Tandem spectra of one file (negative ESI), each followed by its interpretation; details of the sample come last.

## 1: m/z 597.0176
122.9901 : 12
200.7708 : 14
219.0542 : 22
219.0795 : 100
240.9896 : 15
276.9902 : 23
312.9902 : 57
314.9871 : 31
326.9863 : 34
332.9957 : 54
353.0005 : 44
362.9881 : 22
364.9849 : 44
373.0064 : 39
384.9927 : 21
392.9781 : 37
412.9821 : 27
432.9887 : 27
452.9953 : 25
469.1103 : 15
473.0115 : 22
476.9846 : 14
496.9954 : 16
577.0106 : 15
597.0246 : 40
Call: Unassigned. It comes off at 6.7 min. Collision energy 40.

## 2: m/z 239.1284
74.9895 : 7
91.0207 : 6
101.0595 : 7 <C5H9O2->
102.9556 : 41
111.0804 : 4 <C7H11O->
139.0391 : 11 <C7H7O3->
154.0624 : 26
167.1430 : 8 <C11H19O->
178.9917 : 6
179.1068 : 5 <C11H15O2->
190.9921 : 8
195.1383 : 100 <C12H19O2->
198.9987 : 5
218.9867 : 10
223.0278 : 84
239.1283 : 14 <C13H19O4- (precursor)>
Call: Likely formula C13H20O4 ([M-H]-, ion C13H19O4-). Confidence 0.95. It comes off at 6.7 min. Collision energy 40.
Candidates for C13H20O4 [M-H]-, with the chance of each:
  19% CC(C)CC(=O)C1=C(O)C(CC(C)C)OC1=O
  81% none of these

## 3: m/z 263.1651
92.9278 : 1
160.0883 : 4
162.1041 : 3
194.0939 : 1
194.9876 : 1
202.9925 : 1
205.1592 : 5 <C14H21O->
214.9928 : 1
217.1592 : 1 <C15H21O->
218.0661 : 2
219.1748 : 8 <C15H23O->
223.0002 : 2
235.1699 : 5 <C15H23O2->
242.9827 : 2
243.0080 : 1
245.1542 : 2 <C16H21O2->
263.1655 : 100 <C16H23O3- (precursor)>
Call: The ion is C16H23O3-. Confidence 1.00. It comes off at 6.8 min. Collision energy 40.

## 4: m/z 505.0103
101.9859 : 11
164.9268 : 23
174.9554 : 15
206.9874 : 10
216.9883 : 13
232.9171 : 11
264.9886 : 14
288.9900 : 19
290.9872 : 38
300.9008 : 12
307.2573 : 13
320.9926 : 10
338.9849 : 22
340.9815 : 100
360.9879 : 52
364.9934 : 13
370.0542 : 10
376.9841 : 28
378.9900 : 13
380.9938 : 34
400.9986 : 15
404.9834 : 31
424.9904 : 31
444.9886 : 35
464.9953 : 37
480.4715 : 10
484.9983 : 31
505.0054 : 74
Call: Not annotated. It comes off at 6.8 min. Collision energy 40.

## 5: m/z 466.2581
78.9578 : 10 <O3P->
155.1067 : 6 <C9H15O2->
196.0369 : 5 <C5H11NO5P->
251.2011 : 13 <C16H27O2->
269.2122 : 100 <C16H29O3->
466.2567 : 50 <C21H41NO8P- (precursor)>
Call: The ion is C21H41NO8P-. Confidence 0.99. It comes off at 6.9 min. Collision energy 40.

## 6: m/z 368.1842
78.9579 : 10 <O3P->
171.1382 : 100 <C10H19O2->
196.0373 : 9 <C5H11NO5P->
218.0808 : 6
368.1840 : 33 <C15H31NO7P- (precursor)>
Call: Level 3: LPE 10:0 | C15H32NO7P | [M-H]-. It comes off at 6.9 min. Collision energy 40.

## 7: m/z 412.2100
59.0126 : 76 <C2H3O2->
78.9577 : 21 <O3P->
140.0110 : 9 <C2H7NO4P->
168.9888 : 4 <C3H6O6P->
196.0370 : 21 <C5H11NO5P->
207.8984 : 6
214.0487 : 9
215.1648 : 100 <C12H23O3->
217.9070 : 43
228.9890 : 5
240.9890 : 4
266.9854 : 4
276.9895 : 5
302.9863 : 8
306.9817 : 4
331.9878 : 5
332.9922 : 5
351.9890 : 5
352.9816 : 16
364.9837 : 4
372.9928 : 13
391.9951 : 5
392.9876 : 13
412.2102 : 63 <C17H35NO8P- (precursor)>
Call: The ion is C17H35NO8P-. Confidence 0.97. It comes off at 6.9 min. Collision energy 40.

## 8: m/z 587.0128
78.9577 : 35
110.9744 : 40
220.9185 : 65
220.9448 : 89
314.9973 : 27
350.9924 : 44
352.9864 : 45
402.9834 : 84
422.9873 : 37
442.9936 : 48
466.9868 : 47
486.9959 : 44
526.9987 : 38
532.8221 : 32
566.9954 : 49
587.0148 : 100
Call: Unassigned. It comes off at 7.0 min. Collision energy 40.

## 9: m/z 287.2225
78.9578 : 4
80.9622 : 2
113.0959 : 3 <C7H13O->
116.9942 : 1
125.0961 : 1 <C8H13O->
127.1119 : 2 <C8H15O->
143.1068 : 2 <C8H15O2->
154.9915 : 1
155.1066 : 1 <C9H15O2->
157.1221 : 1 <C9H17O2->
171.1017 : 2 <C9H15O3->
178.9910 : 1
201.1120 : 1 <C10H17O4->
216.9894 : 1
219.2794 : 2
220.9825 : 1
226.9923 : 1
238.9923 : 1
246.9980 : 1
251.2021 : 2 <C16H27O2->
266.9842 : 4
267.1967 : 1
269.2121 : 9 <C16H29O3->
285.2067 : 4
287.2229 : 100 <C16H31O4- (precursor)>
Call: Likely formula C16H32O4 ([M-H]-, ion C16H31O4-). Confidence 1.00. It comes off at 7.0 min. Collision energy 40.
Candidates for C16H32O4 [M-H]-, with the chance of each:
  18% 9,10-Dihydroxyhexadecanoic acid, CCCCCCC(O)C(O)CCCCCCCC(=O)O
  82% none of these

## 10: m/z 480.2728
60.0388 : 4
78.9576 : 22 <O3P->
95.9336 : 4
140.0112 : 6 <C2H7NO4P->
166.0713 : 5 <C5H12NO5->
169.8848 : 4
178.0815 : 5
196.0379 : 9
217.8431 : 44
217.8701 : 15
265.2177 : 9 <C17H29O2->
283.1920 : 5 <C16H27O4->
283.2274 : 100 <C17H31O3->
480.2730 : 66 <C22H43NO8P- (precursor)>
Call: Likely formula C22H44NO8P ([M-H]-, ion C22H43NO8P-). Confidence 0.90. It comes off at 7.1 min. Collision energy 40.
Candidates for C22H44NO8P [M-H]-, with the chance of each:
  4% NCCOP(=O)(O)OCC(O)COC(=O)CCCCCCCC1CC1CCCCCCO (in silico)
  96% none of these

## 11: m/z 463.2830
78.9578 : 11 <O3P->
110.9840 : 8 <CH4O4P->
167.0105 : 10 <C4H8O5P->
199.1697 : 5 <C12H23O2->
295.2640 : 100 <C19H35O2->
463.2828 : 41 <C23H44O7P- (precursor)>
Call: Likely formula C23H45O7P ([M-H]-, ion C23H44O7P-). Confidence 0.94. It comes off at 7.5 min. Collision energy 40.

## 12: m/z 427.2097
78.9578 : 5 <O3P->
112.9845 : 7
152.9948 : 13 <C3H6O5P->
154.9731 : 4 <C2H4O6P->
199.1696 : 100 <C12H23O2->
219.0955 : 15
222.9608 : 5
427.2097 : 40 <C18H36O9P- (precursor)>
Call: Lipid: LPG 12:0 (C18H37O9P, [M-H]-). The spectrum gives chain length, not branching or attachment site. It comes off at 7.5 min. Collision energy 40.

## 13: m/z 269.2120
62.9629 : 4
127.1113 : 1 <C8H15O->
132.9783 : 1
155.1065 : 6 <C9H15O2->
171.1016 : 4 <C9H15O3->
172.8847 : 2
200.8800 : 3
223.2059 : 1 <C15H27O->
228.9877 : 2
248.9958 : 1
251.2013 : 11 <C16H27O2->
267.1961 : 1
269.2122 : 100 <C16H29O3- (precursor)>
Call: Likely formula C16H30O3 ([M-H]-, ion C16H29O3-). Confidence 0.98. It comes off at 7.5 min. Collision energy 40.

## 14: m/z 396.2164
78.9578 : 11 <O3P->
196.0373 : 8 <C5H11NO5P->
199.1699 : 100 <C12H23O2->
396.2151 : 36 <C17H35NO7P- (precursor)>
Call: Level 3: LPE 12:0 | C17H36NO7P | [M-H]-. The spectrum gives chain length, not branching or attachment site. It comes off at 7.6 min. Collision energy 40.

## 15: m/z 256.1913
74.0235 : 100 <C2H4NO2->
212.2010 : 6 <C13H26NO->
256.1917 : 75 <C14H26NO3- (precursor)>
Call: The ion is C14H26NO3-. Confidence 1.00. It comes off at 7.7 min. Collision energy 40.

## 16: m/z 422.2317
225.1858 : 100 <C14H25O2->
422.2312 : 16 <C19H37NO7P- (precursor)>
Call: Level 3: LPE 14:1 | C19H38NO7P | [M-H]-. The chain is known only by its carbons and double bonds. It comes off at 7.7 min. Collision energy 40.

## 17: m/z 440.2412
59.0126 : 62 <C2H3O2->
78.9579 : 45 <O3P->
142.1478 : 14
174.9552 : 47
219.2224 : 100
243.1970 : 86 <C14H27O3->
304.9129 : 28
341.0275 : 19
440.2411 : 58 <C19H39NO8P- (precursor)>
Call: The ion is C19H39NO8P-. Another ion of the same compound would help confirm this. Confidence 0.92. It comes off at 7.7 min. Collision energy 40.

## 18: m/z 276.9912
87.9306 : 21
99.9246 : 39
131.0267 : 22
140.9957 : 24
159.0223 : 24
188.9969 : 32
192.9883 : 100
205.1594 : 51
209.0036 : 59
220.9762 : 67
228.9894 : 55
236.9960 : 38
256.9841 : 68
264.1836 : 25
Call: Unassigned. It comes off at 7.7 min. Collision energy 40.

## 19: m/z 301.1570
78.9578 : 100 <O3P->
96.9683 : 26 <H2O4P->
136.9308 : 8
164.9261 : 20
218.0743 : 30
240.9892 : 8
252.9889 : 4
260.9956 : 5
280.9860 : 5
301.1577 : 22 <C15H26O4P- (precursor)>
Call: Likely formula C15H27O4P ([M-H]-, ion C15H26O4P-). Confidence 0.96. It comes off at 7.8 min. Collision energy 40.
Candidates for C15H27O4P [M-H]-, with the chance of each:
  8% farnesyl monophosphate, CC(C)=CCCC(C)=CCCC(C)=CCOP(=O)(O)O
  3% CC1=C(COP(=O)(O)O)C2(C)CCCC(C)(C)C2CC1
  89% none of these

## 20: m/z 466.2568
59.0127 : 81 <C2H3O2->
78.9578 : 24 <O3P->
140.0107 : 9 <C2H7NO4P->
196.0375 : 17 <C5H11NO5P->
214.0481 : 12
269.2123 : 100 <C16H29O3->
466.2573 : 56 <C21H41NO8P- (precursor)>
Call: The ion is C21H41NO8P-. Confidence 0.98. It comes off at 7.9 min. Collision energy 40.

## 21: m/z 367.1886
78.9579 : 7 <O3P->
110.9839 : 7 <CH4O4P->
167.0100 : 6 <C4H8O5P->
199.1697 : 100 <C12H23O2->
219.7581 : 6
367.1886 : 22 <C16H32O7P- (precursor)>
Call: Likely formula C16H33O7P ([M-H]-, ion C16H32O7P-). Class: Glycerophospholipids. Confidence 0.97. It comes off at 8.0 min. Collision energy 40.
Candidates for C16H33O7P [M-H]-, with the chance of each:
  14% CCCCCCCCCCCC(=O)OCC(O)COP(=O)(O)OC (in silico)
  8% (2-methoxy-3-phosphonooxypropyl) dodecanoate, CCCCCCCCCCCC(=O)OCC(COP(=O)(O)O)OC
  5% CCCCCCCCCCCC(=O)OC(CO)COP(=O)(O)OC (in silico)
  73% none of these

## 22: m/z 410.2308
78.9577 : 14 <O3P->
140.0108 : 5 <C2H7NO4P->
196.0373 : 8 <C5H11NO5P->
206.8967 : 4
213.1854 : 100 <C13H25O2->
218.7461 : 17
243.1968 : 4 <C14H27O3->
410.2313 : 36 <C18H37NO7P- (precursor)>
Call: Lipid: LPE 13:0 (C18H38NO7P, [M-H]-). It comes off at 8.0 min. Collision energy 40.

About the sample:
Organism: Edwardsiella tarda
MS platform: Agilent 6470A
Sample metadata: time: 5 h; treatment: exogenous L-arginine; strain: ATCC 15947; material: Bacterial cells; medium: M9 minimal medium; sample source: Wild-type
Project: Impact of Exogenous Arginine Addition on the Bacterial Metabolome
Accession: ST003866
